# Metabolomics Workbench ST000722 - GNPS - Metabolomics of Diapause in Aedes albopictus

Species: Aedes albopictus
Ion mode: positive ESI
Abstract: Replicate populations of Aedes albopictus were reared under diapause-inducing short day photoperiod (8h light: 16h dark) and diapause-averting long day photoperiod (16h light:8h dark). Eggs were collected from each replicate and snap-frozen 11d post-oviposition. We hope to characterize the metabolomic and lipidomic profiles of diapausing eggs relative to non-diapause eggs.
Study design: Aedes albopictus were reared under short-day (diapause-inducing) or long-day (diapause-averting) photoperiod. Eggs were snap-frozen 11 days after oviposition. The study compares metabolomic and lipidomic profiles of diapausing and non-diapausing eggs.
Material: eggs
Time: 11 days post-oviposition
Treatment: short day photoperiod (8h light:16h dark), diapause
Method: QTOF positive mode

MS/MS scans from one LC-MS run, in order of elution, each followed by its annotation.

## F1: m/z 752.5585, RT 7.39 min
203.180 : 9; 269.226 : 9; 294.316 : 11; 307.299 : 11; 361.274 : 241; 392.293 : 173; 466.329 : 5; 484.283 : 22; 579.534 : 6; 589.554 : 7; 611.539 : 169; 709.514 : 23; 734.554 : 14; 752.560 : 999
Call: Lipid PE O-38:5 (C43H78NO7P, [M+H]+); chains and positions are not fixed.
Fragment ions: 294.316 C20H40N+ | 307.299 C21H39O+ | 361.274 C23H37O3+ | 484.283 C25H43NO6P+ | 611.539 C41H71O3+ | 709.514 C41H74O7P+ loss of C2H5N | 752.560 C43H79NO7P+ (precursor)

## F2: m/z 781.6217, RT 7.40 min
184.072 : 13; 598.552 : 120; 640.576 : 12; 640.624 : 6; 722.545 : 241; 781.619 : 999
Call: Likely formula C43H87N2O6P ([M+Na]+, ion C43H87N2NaO6P+). Class: Sphingolipids.
Fragment ions: 722.545 C40H78NNaO6P+ loss of C3H9N | 781.619 C43H87N2NaO6P+ (precursor)

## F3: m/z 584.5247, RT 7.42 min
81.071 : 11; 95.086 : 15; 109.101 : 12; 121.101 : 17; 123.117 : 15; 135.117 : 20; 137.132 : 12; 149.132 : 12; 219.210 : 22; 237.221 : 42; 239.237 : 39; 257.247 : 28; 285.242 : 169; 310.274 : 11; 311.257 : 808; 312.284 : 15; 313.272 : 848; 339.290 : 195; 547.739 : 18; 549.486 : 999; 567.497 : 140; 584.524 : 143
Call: Lipid: DG 16:0_16:1 (C35H66O5, [M+NH4]+).
Fragment ions: 237.221 C16H29O+ | 285.242 C17H33O3+ | 311.257 C19H35O3+ | 313.272 C19H37O3+ | 339.290 C21H39O3+ | 549.486 C35H65O4+ loss of H2O + NH3 | 567.497 C35H67O5+ loss of NH3 | 584.524 C35H70NO5+ (precursor)

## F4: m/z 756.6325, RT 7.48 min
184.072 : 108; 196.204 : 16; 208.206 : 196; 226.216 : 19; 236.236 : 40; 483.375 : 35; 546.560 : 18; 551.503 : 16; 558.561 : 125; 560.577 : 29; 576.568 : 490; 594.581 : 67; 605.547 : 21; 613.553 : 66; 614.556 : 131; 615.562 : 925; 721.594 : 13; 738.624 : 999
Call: Likely formula C44H85NO8 ([M+H]+, ion C44H86NO8+). Class: Sphingolipids.
Fragment ions: 184.072 C9H12O4+• | 208.206 C14H26N+ | 236.236 C16H30N+ | 558.561 C38H72NO+ | 576.568 C38H74NO2+ | 594.581 C38H76NO3+ | 613.553 C41H73O3+ | 738.624 C44H84NO7+ loss of H2O

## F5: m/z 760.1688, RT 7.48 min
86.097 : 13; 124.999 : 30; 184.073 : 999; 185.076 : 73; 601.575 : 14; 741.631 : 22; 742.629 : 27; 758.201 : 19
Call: Not annotated.

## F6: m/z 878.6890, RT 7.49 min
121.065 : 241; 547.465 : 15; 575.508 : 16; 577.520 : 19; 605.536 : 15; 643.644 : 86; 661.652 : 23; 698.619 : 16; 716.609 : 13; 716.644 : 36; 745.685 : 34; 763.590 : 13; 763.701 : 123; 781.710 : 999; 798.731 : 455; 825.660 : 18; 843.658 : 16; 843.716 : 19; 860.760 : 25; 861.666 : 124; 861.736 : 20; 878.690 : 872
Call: Unknown.

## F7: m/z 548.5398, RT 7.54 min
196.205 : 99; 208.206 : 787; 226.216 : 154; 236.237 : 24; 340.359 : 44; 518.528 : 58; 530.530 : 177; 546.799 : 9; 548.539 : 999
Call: The ion is C36H70NO2+. Class: Sphingolipids.
Fragment ions: 196.205 C13H26N+ | 208.206 C14H26N+ | 226.216 C14H28NO+ | 340.359 C22H46NO+ | 518.528 C35H68NO+ loss of CH2O | 530.530 C36H68NO+ loss of H2O | 548.539 C36H70NO2+ (precursor)

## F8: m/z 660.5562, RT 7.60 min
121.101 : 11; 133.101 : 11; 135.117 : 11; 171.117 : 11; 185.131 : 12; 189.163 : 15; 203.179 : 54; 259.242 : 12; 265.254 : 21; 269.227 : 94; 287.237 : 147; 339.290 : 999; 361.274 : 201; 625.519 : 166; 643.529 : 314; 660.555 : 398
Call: Head-group and chain ions give diacylglycerol: DG 18:1_20:4, C41H70O5, [M+NH4]+.
Fragment ions: 203.179 C15H23+ | 269.227 C20H29+ | 287.237 C20H31O+ | 339.290 C21H39O3+ | 361.274 C23H37O3+ | 625.519 C41H69O4+ loss of H2O + NH3 | 643.529 C41H71O5+ loss of NH3 | 660.555 C41H74NO5+ (precursor)

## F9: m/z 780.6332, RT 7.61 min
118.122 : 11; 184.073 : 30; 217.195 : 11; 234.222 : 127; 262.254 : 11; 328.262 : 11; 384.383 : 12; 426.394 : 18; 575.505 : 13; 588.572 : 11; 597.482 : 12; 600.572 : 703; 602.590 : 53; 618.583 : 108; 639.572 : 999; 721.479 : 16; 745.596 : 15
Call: Likely formula C46H85NO8 ([M+H]+, ion C46H86NO8+).
Fragment ions: 234.222 C16H28N+ | 600.572 C40H74NO2+ | 602.590 C40H76NO2+ | 618.583 C40H76NO3+ | 639.572 C43H75O3+

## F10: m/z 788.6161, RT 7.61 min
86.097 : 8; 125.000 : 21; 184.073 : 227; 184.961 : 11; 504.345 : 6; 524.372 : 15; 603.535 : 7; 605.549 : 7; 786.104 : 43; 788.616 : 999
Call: PC 36:1, C44H86NO8P, [M+H]+; phosphatidylcholine by its class-specific fragments.
Fragment ions: 125.000 C2H6O4P+ | 184.073 C5H15NO4P+ | 524.372 C26H55NO7P+ | 788.616 C44H87NO8P+ (precursor)

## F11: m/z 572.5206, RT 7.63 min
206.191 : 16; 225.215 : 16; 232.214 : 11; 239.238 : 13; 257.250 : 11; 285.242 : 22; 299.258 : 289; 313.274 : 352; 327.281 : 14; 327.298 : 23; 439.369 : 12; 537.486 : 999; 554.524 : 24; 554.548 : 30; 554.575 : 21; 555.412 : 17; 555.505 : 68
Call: Ion formula probably C34H70NO5+.
Fragment ions: 299.258 C18H35O3+ | 313.274 C19H37O3+ | 537.486 C34H65O4+ loss of H2O + NH3

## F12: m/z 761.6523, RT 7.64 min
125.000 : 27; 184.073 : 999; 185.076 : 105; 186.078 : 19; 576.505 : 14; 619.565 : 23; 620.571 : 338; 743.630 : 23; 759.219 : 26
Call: SM 38:0;O2, C43H89N2O6P, [M+H]+; sphingomyelin by its class-specific fragments.
Fragment ions: 184.073 C5H15NO4P+ | 620.571 C36H79NO4P+

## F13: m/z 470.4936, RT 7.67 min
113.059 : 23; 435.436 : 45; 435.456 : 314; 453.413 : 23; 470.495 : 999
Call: The ion is C30H64NO2+. Class: Fatty Acyls.
Fragment ions: 435.456 C30H59O+ loss of H2O + NH3 | 470.495 C30H64NO2+ (precursor)

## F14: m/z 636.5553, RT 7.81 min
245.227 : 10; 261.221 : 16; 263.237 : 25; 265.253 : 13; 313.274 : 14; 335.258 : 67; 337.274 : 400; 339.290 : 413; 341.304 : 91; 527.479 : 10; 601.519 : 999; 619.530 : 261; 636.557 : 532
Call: Level 3: DG 18:1_18:2 | C39H70O5 | [M+NH4]+.
Fragment ions: 335.258 C21H35O3+ | 337.274 C21H37O3+ | 339.290 C21H39O3+ | 341.304 C21H41O3+ | 601.519 C39H69O4+ loss of H2O + NH3 | 619.530 C39H71O5+ loss of NH3 | 636.557 C39H74NO5+ (precursor)

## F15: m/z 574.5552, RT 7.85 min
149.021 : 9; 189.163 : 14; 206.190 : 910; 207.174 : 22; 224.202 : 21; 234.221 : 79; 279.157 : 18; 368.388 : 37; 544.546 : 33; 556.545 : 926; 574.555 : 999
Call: The ion is C38H72NO2+.
Fragment ions: 206.190 C14H24N+ | 234.221 C16H28N+ | 368.388 C24H50NO+ | 556.545 C38H70NO+ loss of H2O | 574.555 C38H72NO2+ (precursor)

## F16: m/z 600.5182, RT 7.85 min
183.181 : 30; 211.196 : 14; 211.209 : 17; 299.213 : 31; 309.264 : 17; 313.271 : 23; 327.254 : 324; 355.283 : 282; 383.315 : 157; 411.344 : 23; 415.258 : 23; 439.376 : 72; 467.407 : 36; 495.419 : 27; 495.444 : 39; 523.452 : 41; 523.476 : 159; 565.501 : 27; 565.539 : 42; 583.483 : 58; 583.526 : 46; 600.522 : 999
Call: [M+NH4]+ of TG 32:0, C35H66O6 (rule-based lipid annotation).
Fragment ions: 327.254 C19H35O4+ | 355.283 C21H39O4+ | 383.315 C23H43O4+ | 411.344 C25H47O4+ | 439.376 C27H51O4+ | 467.407 C29H55O4+ | 495.444 C34H57NO+• | 600.522 C35H70NO6+ (precursor)

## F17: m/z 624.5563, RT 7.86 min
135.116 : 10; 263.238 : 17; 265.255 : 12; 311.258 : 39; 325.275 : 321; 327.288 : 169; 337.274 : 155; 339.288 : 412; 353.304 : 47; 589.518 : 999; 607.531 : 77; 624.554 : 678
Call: diacylglycerol; DG 35:2; C38H70O5; [M+NH4]+.
Fragment ions: 325.275 C20H37O3+ | 327.288 C20H39O3+ | 337.274 C21H37O3+ | 339.288 C21H39O3+ | 353.304 C22H41O3+ | 589.518 C38H69O4+ loss of H2O + NH3 | 607.531 C38H71O5+ loss of NH3 | 624.554 C38H74NO5+ (precursor)

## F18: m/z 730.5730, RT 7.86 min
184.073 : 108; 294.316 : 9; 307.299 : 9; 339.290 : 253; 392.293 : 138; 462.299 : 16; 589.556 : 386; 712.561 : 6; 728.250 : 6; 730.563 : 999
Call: The ion is C41H81NO7P+. Class: Glycerophospholipids.
Fragment ions: 184.073 C5H15NO4P+ | 339.290 C21H39O3+ | 462.299 C23H45NO6P+ | 589.556 C39H73O3+

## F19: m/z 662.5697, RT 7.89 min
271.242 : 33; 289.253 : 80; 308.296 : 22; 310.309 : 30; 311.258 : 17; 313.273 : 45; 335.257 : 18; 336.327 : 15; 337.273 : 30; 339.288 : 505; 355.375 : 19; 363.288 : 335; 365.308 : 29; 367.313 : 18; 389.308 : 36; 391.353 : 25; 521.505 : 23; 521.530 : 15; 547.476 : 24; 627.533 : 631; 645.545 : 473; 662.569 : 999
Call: Head-group and chain ions give diacylglycerol: DG 18:1_20:3, C41H72O5, [M+NH4]+. Double-bond positions are not determined.
Fragment ions: 271.242 C20H31+ | 289.253 C20H33O+ | 310.309 C20H40NO+ | 313.273 C19H37O3+ | 337.273 C21H37O3+ | 339.288 C21H39O3+ | 363.288 C23H39O3+ | 627.533 C41H71O4+ loss of H2O + NH3 | 645.545 C41H73O5+ loss of NH3 | 662.569 C41H76NO5+ (precursor)

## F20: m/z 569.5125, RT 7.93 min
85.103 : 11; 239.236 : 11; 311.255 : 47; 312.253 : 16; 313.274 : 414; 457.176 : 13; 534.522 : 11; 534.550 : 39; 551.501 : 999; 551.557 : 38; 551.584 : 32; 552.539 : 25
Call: Ion formula probably C35H69O5+.
Fragment ions: 313.274 C19H37O3+ | 551.501 C35H67O4+ loss of H2O

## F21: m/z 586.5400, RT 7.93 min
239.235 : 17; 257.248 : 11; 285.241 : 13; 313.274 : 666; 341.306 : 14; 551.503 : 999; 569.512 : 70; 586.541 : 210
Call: Fragments are those of a diacylglycerol. Mass fits DG 16:0_16:0, C35H68O5, as [M+NH4]+.
Fragment ions: 313.274 C19H37O3+ | 551.503 C35H67O4+ loss of H2O + NH3 | 569.512 C35H69O5+ loss of NH3 | 586.541 C35H72NO5+ (precursor)

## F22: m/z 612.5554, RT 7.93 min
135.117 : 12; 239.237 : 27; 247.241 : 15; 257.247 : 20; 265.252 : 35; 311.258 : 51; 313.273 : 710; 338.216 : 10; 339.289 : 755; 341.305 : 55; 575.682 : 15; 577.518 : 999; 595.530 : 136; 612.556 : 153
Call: Lipid: DG 16:0_18:1 (C37H70O5, [M+NH4]+).
Fragment ions: 311.258 C19H35O3+ | 313.273 C19H37O3+ | 339.289 C21H39O3+ | 341.305 C21H41O3+ | 577.518 C37H69O4+ loss of H2O + NH3 | 595.530 C37H71O5+ loss of NH3 | 612.556 C37H74NO5+ (precursor)

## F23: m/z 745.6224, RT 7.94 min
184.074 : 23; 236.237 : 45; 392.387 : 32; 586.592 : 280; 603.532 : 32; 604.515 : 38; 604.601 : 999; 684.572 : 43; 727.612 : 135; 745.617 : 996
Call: Likely formula C42H85N2O6P ([M+H]+, ion C42H86N2O6P+). Class: Organic phosphoric acids and derivatives.
Fragment ions: 236.237 C16H30N+ | 586.592 C40H76NO+ | 604.601 C40H78NO2+ | 727.612 C42H84N2O5P+ loss of H2O | 745.617 C42H86N2O6P+ (precursor)

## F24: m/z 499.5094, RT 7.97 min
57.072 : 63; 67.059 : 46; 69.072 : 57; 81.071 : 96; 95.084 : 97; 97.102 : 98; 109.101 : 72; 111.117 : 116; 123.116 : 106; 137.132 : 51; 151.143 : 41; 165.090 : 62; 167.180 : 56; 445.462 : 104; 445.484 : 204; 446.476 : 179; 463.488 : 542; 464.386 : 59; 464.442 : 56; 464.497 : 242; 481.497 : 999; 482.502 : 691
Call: The ion is C32H67O3+. Another ion of the same compound would help confirm this.
Fragment ions: 97.102 C7H13+ | 109.101 C8H13+ | 111.117 C8H15+ | 123.116 C9H15+ | 137.132 C10H17+ | 463.488 C32H63O+ loss of 2 H2O | 481.497 C32H65O2+ loss of H2O

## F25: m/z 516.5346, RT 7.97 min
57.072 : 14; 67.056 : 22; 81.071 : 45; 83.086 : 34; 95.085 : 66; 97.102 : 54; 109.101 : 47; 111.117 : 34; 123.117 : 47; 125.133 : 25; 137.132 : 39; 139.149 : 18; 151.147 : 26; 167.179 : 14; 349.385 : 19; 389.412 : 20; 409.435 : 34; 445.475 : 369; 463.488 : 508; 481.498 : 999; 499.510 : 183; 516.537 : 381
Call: Likely formula C32H66O3 ([M+NH4]+, ion C32H70NO3+).
Fragment ions: 95.085 C7H11+ | 109.101 C8H13+ | 123.117 C9H15+ | 445.475 C32H61+ loss of H9NO3 | 463.488 C32H63O+ loss of 2 H2O + NH3 | 481.498 C32H65O2+ loss of H2O + NH3 | 499.510 C32H67O3+ loss of NH3 | 516.537 C32H70NO3+ (precursor)
